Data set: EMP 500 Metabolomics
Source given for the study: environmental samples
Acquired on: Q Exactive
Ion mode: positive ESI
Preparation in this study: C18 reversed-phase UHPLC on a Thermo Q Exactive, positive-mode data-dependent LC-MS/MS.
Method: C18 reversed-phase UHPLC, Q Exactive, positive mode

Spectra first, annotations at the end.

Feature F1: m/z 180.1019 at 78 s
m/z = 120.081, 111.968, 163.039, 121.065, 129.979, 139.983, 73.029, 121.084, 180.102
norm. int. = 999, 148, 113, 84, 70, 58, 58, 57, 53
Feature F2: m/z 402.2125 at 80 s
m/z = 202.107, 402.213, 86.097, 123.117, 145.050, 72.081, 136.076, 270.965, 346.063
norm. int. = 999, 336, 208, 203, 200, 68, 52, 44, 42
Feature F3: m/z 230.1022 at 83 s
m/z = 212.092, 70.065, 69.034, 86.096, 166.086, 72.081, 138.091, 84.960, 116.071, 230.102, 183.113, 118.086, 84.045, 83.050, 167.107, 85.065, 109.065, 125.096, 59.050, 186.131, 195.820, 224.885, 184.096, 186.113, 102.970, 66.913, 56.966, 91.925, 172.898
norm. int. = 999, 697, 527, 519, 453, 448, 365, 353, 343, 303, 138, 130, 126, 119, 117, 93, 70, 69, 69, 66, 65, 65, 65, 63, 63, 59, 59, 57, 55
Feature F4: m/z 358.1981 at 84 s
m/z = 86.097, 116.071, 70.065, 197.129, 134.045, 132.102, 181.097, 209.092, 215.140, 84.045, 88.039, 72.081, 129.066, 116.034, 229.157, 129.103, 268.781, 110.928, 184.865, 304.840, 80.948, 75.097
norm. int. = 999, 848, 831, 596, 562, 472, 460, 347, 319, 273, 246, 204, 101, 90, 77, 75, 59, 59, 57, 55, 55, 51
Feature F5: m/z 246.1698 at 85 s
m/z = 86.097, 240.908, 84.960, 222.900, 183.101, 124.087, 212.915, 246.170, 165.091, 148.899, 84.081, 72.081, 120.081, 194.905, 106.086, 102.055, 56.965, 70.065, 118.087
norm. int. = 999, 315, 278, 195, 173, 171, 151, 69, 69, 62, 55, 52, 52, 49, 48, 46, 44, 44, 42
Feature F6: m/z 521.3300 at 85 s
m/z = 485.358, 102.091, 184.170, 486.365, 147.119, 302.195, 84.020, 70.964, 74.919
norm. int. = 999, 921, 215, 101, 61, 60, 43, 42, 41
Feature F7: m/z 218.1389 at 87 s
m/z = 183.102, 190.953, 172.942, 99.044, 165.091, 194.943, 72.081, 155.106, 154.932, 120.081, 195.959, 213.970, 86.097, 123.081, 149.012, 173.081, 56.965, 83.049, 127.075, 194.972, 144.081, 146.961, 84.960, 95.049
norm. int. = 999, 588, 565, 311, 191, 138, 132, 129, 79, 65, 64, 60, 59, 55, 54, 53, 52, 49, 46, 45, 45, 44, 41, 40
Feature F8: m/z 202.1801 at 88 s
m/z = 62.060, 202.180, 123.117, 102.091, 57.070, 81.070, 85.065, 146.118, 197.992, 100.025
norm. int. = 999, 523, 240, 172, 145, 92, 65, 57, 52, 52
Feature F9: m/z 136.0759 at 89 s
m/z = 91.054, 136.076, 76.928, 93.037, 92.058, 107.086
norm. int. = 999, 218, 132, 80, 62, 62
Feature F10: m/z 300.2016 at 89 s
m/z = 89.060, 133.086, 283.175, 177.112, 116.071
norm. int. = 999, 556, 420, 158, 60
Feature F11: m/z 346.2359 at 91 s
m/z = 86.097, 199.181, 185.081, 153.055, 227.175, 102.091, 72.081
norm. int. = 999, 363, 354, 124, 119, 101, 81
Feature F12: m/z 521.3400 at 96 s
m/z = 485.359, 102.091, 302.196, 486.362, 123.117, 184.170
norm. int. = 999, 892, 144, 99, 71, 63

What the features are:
F1 (180.1019): Methyl l-phenylalaninate, COC(=O)C(N)Cc1ccccc1; C10H13NO2, [M+H]+. No standard was run. Class: Carboxylic acids and derivatives.
Candidates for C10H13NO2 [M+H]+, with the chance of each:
97% Methyl l-phenylalaninate, COC(=O)C(N)Cc1ccccc1
3% none of these
Fragment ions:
73.029 C3H5O2+
120.081 C8H10N+ phenylalanine immonium
121.065 C8H9O+ loss of C2H5NO
180.102 C10H14NO2+ precursor
F2 (402.2125): Ion C19H32NO8+, likely [M+H]+ of C19H31NO8; structure open. Class: Carboxylic acids and derivatives. (p = 0.94).
Candidates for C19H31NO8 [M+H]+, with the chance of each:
22% CC1(C)CC(OC(=O)CCC(=O)O)CC(C)(C)N1CCOC(=O)CCC(=O)O (in silico)
78% none of these
Fragment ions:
72.081 C4H10N+
86.097 C5H12N+
123.117 C9H15+
136.076 C8H10NO+
145.050 C6H9O4+
202.107 C9H16NO4+
402.213 C19H32NO8+ precursor
F3 (230.1022): Ion C10H16NO5+, likely [M+H]+ of C10H15NO5; structure open. Class: Carboxylic acids and derivatives.
Candidates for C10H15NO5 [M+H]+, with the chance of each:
11% 1-[(3R)-3-carboxybutanoyl]pyrrolidine-2-carboxylic acid, CC(CC(=O)N1CCCC1C(=O)O)C(=O)O
10% CC(CC(=O)O)C(=O)N1CCCC1C(=O)O
79% none of these
Fragment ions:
59.050 C3H7O+
69.034 C4H5O+
70.065 C4H8N+
72.081 C4H10N+
83.050 C5H7O+
84.045 C4H6NO+
85.065 C5H9O+
86.096 C5H12N+
109.065 C7H9O+
116.071 C5H10NO2+
118.086 C5H12NO2+
125.096 C8H13O+
138.091 C8H12NO+ loss of C2H4O4
166.086 C9H12NO2+ loss of CH2O2 + H2O
184.096 C9H14NO3+ loss of CH2O2
186.113 C9H16NO3+ loss of CO2
212.092 C10H14NO4+ loss of H2O
230.102 C10H16NO5+ precursor
F4 (358.1981): Ion C16H28N3O6+, likely [M+H]+ of C16H27N3O6; structure open. Class: Carboxylic acids and derivatives.
Fragment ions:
70.065 C4H8N+
72.081 C4H10N+
84.045 C4H6NO+
86.097 C5H12N+
88.039 C3H6NO2+
116.034 C4H6NO3+
116.071 C5H10NO2+
129.066 C5H9N2O2+
129.103 C6H13N2O+
132.102 C6H14NO2+
134.045 C4H8NO4+
181.097 C9H13N2O2+
197.129 C10H17N2O2+
209.092 C10H13N2O3+
215.140 C10H19N2O3+
F5 (246.1698): The ion is C12H24NO4+. Class: Carboxylic acids and derivatives. (p = 0.99).
Fragment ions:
70.065 C4H8N+
72.081 C4H10N+
84.081 C5H10N+
86.097 C5H12N+
102.055 C4H8NO2+
106.086 C4H12NO2+
118.087 C5H12NO2+
120.081 C8H10N+
165.091 C10H13O2+ loss of C2H11NO2
183.101 C10H15O3+ loss of C2H9NO
246.170 C12H24NO4+ precursor
F6 (521.3300): Unassigned.
F7 (218.1389): Ion C10H20NO4+, likely [M+NH4]+ of C10H16O4; structure open. (p = 0.99).
Candidates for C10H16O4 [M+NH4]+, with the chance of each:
13% 6,9-dioxo-decanoic acid, CC(=O)CCC(=O)CCCCC(=O)O
87% none of these
Fragment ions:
83.049 C5H7O+
95.049 C6H7O+
99.044 C5H7O2+
123.081 C8H11O+ loss of C2H9NO3
127.075 C7H11O2+ loss of C3H9NO2
155.106 C9H15O2+ loss of CH5NO2
165.091 C10H13O2+ loss of 2 H2O + NH3
173.081 C8H13O4+ loss of C2H7N
183.102 C10H15O3+ loss of H2O + NH3
F8 (202.1801): Formula C11H23NO2, ion [M+H]+. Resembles 4-Hydroxy-1-(2-hydroxyethyl)-2,2,6,6-tetramethylpiperidine (CC1(C)CC(O)CC(C)(C)N1CCO) but not peak for peak; possibly an isomer.
Fragment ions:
57.070 C4H9+
62.060 C2H8NO+
81.070 C6H9+
85.065 C5H9O+
102.091 C5H12NO+
123.117 C9H15+ loss of C2H9NO2
146.118 C7H16NO2+ loss of C4H8
202.180 C11H24NO2+ precursor
F9 (136.0759): The ion is C8H10NO+. Class: Benzene and substituted derivatives.
Fragment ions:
91.054 C7H7+ loss of CH3NO
136.076 C8H10NO+ precursor
F10 (300.2016): Hexaethylene glycol, OCCOCCOCCOCCOCCOCCO; C12H26O7, [M+NH4]+. No standard was run. Class: Organooxygen compounds.
Candidates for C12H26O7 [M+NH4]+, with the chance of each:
94% Hexaethylene glycol, OCCOCCOCCOCCOCCOCCO
6% none of these
Fragment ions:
89.060 C4H9O2+ (piece *CCOCCO)
133.086 C6H13O3+ (piece *CCOCCOCCO)
283.175 C12H27O7+ loss of NH3
F11 (346.2359): Ion C16H32N3O5+, likely [M+H]+ of C16H31N3O5; structure open. Class: Polypeptides. (p = 0.94).
Fragment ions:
72.081 C4H10N+
86.097 C5H12N+
102.091 C5H12NO+
153.055 C8H9O3+
185.081 C9H13O4+
199.181 C11H23N2O+
227.175 C12H23N2O2+
F12 (521.3400): Not annotated.
